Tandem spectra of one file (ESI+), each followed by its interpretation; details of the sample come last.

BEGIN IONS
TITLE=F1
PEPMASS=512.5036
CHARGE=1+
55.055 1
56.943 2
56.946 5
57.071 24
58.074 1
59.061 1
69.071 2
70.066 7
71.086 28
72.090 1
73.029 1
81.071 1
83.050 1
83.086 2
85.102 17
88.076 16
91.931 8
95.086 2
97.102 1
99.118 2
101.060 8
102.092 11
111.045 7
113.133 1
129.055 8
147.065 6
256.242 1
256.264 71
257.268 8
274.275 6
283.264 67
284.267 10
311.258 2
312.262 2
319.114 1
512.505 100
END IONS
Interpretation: The ion is C32H66NO3+. Class: Fatty Acyls. (p = 0.99). Eluted at 719 s.
Fragment ions: 57.071 C4H9+; 71.086 C5H11+; 85.102 C6H13+; 101.060 C5H9O2+; 111.045 C6H7O2+; 129.055 C6H9O3+; 256.264 C16H34NO+; 274.275 C16H36NO2+; 283.264 C18H35O2+; 512.505 C32H66NO3+ precursor

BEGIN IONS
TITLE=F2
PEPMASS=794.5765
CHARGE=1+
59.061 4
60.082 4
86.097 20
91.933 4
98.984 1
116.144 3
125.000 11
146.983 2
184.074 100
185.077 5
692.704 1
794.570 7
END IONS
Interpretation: C45H81NO8P+; most likely C45H80NO8P as [M+H]+. No structure assigned. Class: Glycerophospholipids. (p = 0.98). Eluted at 725 s.
Fragment ions: 60.082 C3H10N+; 86.097 C5H12N+; 125.000 C2H6O4P+; 184.074 C5H15NO4P+; 794.570 C45H81NO8P+ precursor

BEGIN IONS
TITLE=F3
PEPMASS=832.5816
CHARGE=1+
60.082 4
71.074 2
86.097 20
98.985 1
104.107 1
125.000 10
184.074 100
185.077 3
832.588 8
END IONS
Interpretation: PC 40:7, C48H82NO8P, [M+H]+; phosphatidylcholine by its class-specific fragments. Sum composition; the individual chains are not resolved. Eluted at 728 s.
Fragment ions: 86.097 C5H12N+; 125.000 C2H6O4P+; 184.074 C5H15NO4P+; 832.588 C48H83NO8P+ precursor

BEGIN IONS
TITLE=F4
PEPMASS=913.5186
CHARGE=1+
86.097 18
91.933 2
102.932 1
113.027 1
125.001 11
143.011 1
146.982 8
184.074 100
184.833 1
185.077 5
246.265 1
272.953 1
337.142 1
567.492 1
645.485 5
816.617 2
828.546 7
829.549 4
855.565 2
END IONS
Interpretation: Not annotated. Eluted at 718 s.

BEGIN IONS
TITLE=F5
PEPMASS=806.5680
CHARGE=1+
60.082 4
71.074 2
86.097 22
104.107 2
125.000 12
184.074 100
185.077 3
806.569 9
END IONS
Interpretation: Lipid: PC 38:6 (C46H80NO8P, [M+H]+). Eluted at 723 s.
Fragment ions: 86.097 C5H12N+; 125.000 C2H6O4P+; 184.074 C5H15NO4P+; 806.569 C46H81NO8P+ precursor

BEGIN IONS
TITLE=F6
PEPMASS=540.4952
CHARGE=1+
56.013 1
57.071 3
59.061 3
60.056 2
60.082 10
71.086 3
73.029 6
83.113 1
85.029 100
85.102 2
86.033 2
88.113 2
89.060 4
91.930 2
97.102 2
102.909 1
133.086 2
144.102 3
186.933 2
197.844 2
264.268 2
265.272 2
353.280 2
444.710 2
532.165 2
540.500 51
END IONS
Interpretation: The ion is C33H66NO4+. (p = 1.00). Eluted at 728 s.
Fragment ions: 60.082 C3H10N+; 73.029 C3H5O2+; 85.029 C4H5O2+; 540.500 C33H66NO4+ precursor

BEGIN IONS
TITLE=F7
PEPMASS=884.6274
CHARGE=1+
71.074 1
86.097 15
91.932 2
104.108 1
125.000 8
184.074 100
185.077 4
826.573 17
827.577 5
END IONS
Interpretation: Unassigned. Eluted at 723 s.

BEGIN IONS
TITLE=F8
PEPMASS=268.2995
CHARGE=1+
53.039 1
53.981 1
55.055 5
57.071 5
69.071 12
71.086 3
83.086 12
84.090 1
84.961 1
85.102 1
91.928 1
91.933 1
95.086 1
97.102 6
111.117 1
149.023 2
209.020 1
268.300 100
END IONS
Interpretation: The ion is C18H38N+. (p = 1.00). Eluted at 724 s.
Fragment ions: 53.039 C4H5+; 55.055 C4H7+; 57.071 C4H9+; 69.071 C5H9+ (loss of C13H29N); 71.086 C5H11+ (loss of C13H27N); 83.086 C6H11+ (loss of C12H27N); 85.102 C6H13+ (loss of C12H25N); 95.086 C7H11+ (loss of C11H27N); 97.102 C7H13+ (loss of C11H25N); 111.117 C8H15+ (loss of C10H23N); 268.300 C18H38N+ precursor

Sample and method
Species: Homo sapiens
Acquired on: Q-Exactive
Preparation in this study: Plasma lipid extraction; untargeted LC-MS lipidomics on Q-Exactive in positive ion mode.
Clinical group: early-stage lung cancer
Material: plasma
Method: positive mode LC-MS, Q-Exactive
Project: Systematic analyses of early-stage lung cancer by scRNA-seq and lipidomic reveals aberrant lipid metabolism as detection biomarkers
